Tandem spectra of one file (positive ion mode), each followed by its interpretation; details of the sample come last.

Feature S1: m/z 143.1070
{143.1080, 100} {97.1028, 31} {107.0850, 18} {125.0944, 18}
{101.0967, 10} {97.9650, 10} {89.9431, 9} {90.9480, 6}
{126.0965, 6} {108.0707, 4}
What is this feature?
Ion C8H15O2+, likely [M+H]+ of C8H14O2; structure open. Retention time: 1.6 min.
Peaks:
97.1028 C7H13+ loss of CH2O2
101.0967 C6H13O+ loss of C2H2O
107.0850 C8H11+ loss of 2 H2O
125.0944 C8H13O+ loss of H2O
143.1080 precursor
Ranked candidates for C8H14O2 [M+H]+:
CCCC1CCCC(=O)O1: 43%
3-ethyl-3,4-dimethyloxolan-2-one, CCC1(C)C(=O)OCC1C: 5%
gamma-Octanolactone, CCCCC1CCC(=O)O1: 5%
other: 47%

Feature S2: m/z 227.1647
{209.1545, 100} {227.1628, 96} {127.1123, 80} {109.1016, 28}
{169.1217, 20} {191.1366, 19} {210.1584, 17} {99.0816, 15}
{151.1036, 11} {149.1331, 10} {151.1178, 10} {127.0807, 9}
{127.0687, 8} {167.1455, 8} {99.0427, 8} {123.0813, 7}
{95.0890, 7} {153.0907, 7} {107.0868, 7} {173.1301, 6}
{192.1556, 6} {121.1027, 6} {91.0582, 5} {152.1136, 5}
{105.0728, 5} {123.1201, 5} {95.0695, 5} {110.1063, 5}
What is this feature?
Ion C13H23O3+, likely [M+H]+ of C13H22O3; structure open. Retention time: 2.9 min.
Peaks:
99.0427 C5H7O2+
99.0816 C6H11O+
107.0868 C8H11+
109.1016 C8H13+
121.1027 C9H13+
123.0813 C8H11O+
127.1123 C8H15O+
149.1331 C11H17+ loss of C2H6O3
153.0907 C9H13O2+ loss of C4H10O
169.1217 C10H17O2+ loss of C3H6O
209.1545 C13H21O2+ loss of H2O
227.1628 precursor
Ranked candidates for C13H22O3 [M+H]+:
6,6-dimethyl-2,5,10-undecanetrione, CC(=O)CCCC(C)(C)C(=O)CCC(C)=O: 23%
other: 77%

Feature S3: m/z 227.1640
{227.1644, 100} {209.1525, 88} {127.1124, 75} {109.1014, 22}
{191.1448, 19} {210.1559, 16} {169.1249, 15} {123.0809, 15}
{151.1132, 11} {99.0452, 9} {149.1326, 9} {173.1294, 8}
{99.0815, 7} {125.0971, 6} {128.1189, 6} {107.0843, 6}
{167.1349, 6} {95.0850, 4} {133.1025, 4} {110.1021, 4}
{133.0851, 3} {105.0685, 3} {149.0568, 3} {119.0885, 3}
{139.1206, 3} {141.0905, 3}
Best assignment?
The ion is C13H23O3+. Retention time: 3.0 min.
Peaks:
95.0850 C7H11+
99.0452 C5H7O2+
99.0815 C6H11O+
107.0843 C8H11+
109.1014 C8H13+
123.0809 C8H11O+
125.0971 C8H13O+
127.1124 C8H15O+
133.1025 C10H13+ loss of C3H10O3
149.1326 C11H17+ loss of C2H6O3
151.1132 C10H15O+ loss of C3H8O2
191.1448 C13H19O+ loss of 2 H2O
209.1525 C13H21O2+ loss of H2O
227.1644 precursor

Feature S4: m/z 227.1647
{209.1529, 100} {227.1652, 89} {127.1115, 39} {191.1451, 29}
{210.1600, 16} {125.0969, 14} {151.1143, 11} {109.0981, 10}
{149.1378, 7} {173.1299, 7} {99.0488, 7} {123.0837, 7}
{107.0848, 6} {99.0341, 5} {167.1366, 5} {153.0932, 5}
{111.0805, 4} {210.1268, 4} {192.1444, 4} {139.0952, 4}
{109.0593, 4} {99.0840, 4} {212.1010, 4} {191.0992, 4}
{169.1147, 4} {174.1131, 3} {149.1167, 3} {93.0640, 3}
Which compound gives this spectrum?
Ion C13H23O3+, likely [M+H]+ of C13H22O3; structure open. Retention time: 3.0 min.
Peaks:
107.0848 C8H11+
111.0805 C7H11O+
125.0969 C8H13O+
127.1115 C8H15O+
191.1451 C13H19O+ loss of 2 H2O
209.1529 C13H21O2+ loss of H2O
227.1652 precursor
Ranked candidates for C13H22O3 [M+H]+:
6,6-dimethyl-2,5,10-undecanetrione, CC(=O)CCCC(C)(C)C(=O)CCC(C)=O: 24%
other: 76%

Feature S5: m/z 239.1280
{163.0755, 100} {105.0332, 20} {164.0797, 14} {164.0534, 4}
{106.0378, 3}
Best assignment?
Ion C13H19O4+, likely [M+H]+ of C13H18O4; structure open. Likely class: Benzene and substituted derivatives. Retention time: 3.9 min.
Peaks:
105.0332 C7H5O+
163.0755 C10H11O2+ loss of C3H8O2
Ranked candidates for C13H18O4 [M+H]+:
1-(2-hydroxypropoxy)propan-2-yl benzoate, CC(O)COCC(C)OC(=O)c1ccccc1: 30%
3-(3-hydroxypropoxy)propyl benzoate, O=C(OCCCOCCCO)c1ccccc1: 12%
2-(2-hydroxypropoxy)propyl benzoate, CC(O)COC(C)COC(=O)c1ccccc1: 6%
1-(1-hydroxypropan-2-yloxy)propan-2-yl benzoate, CC(CO)OCC(C)OC(=O)c1ccccc1: 6%
2-(1-hydroxypropan-2-yloxy)propyl benzoate, CC(CO)OC(C)COC(=O)c1ccccc1: 3%
other: 43%

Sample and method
Source: Homo sapiens
Mass spectrometer: maXis
Study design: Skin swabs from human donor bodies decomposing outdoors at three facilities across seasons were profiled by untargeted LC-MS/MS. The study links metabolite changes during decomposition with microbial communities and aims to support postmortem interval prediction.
Clinical group: deceased
Extract: 80% methanol
Method: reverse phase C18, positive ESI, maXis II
Treatment: decomposition of donor body outdoors
Material: skin swab
Dataset: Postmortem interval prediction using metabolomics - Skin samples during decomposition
